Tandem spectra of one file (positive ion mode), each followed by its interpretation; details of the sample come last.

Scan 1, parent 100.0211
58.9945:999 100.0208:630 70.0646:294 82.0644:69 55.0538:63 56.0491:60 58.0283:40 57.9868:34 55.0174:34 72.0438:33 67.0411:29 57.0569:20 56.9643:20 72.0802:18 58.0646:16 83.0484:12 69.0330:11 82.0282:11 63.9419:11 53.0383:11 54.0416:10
Peaks explained: 58.9945 C2H3S+, 56.0491 C3H6N+. Ion formula C4H6NS+; adduct and structure open. Class: Azoles. Possibly formed in the source. Estimated probability 0.99. Elutes at 90 s.

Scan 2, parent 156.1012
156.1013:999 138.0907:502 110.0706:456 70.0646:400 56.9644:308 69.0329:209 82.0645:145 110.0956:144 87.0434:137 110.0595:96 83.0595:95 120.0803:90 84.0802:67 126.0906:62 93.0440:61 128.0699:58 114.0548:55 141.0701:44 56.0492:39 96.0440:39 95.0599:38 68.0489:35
Assigned ions: 138.0907 C8H12NO+, 70.0646 C4H8N+. Ion formula C8H14NO2+; adduct and structure open. Estimated probability 0.99. Elutes at 91 s.

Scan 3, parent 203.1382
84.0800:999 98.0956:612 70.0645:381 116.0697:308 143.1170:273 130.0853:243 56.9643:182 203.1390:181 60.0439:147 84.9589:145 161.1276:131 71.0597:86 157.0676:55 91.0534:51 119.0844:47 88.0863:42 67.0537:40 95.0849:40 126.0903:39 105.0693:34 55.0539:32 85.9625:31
Fragments: 98.0956 C6H12N+, 84.0800 C5H10N+. Likely formula C9H18N2O3 ([M+H]+, ion C9H19N2O3+). Estimated probability 0.94. Elutes at 92 s.
Ranked candidates for C9H18N2O3 [M+H]+: N2-acetyl,N6-methyllysine, CNCCCCC(NC(C)=O)C(=O)O: 41%; other: 59%

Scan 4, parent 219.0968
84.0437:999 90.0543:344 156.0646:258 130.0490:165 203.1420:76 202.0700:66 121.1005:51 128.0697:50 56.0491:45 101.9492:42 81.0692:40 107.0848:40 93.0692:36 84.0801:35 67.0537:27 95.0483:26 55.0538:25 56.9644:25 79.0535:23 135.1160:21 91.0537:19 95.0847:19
Assigned ions: 156.0646 C7H10NO3+, 90.0543 C3H8NO2+, 84.0437 C4H6NO+. [M+H]+ of C8H14N2O5. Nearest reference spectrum Gamma-Glutamylalanine, CC(NC(=O)CCC(N)C(=O)O)C(=O)O; the fit is partial, so an isomer is as likely. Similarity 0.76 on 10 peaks. Elutes at 93 s.

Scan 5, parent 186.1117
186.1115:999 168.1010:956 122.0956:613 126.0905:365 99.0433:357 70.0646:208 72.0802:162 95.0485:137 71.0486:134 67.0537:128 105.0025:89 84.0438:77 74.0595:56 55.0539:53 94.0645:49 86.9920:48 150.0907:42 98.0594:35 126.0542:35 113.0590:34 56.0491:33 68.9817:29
Main product ions: 168.1010 C9H14NO2+, 126.0905 C7H12NO+, 122.0956 C8H12N+. Likely formula C9H15NO3 ([M+H]+, ion C9H16NO3+). Estimated probability 0.86. Elutes at 94 s.

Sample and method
Sample origin: Homo sapiens
MS platform: Orbitrap Fusion Lumos
Material: plasma (NIST RM 8231 suite)
Extract: cold ethanol protein precipitation
Method: C18 HSS T3, positive mode
Group: suite 2 material C
Dataset: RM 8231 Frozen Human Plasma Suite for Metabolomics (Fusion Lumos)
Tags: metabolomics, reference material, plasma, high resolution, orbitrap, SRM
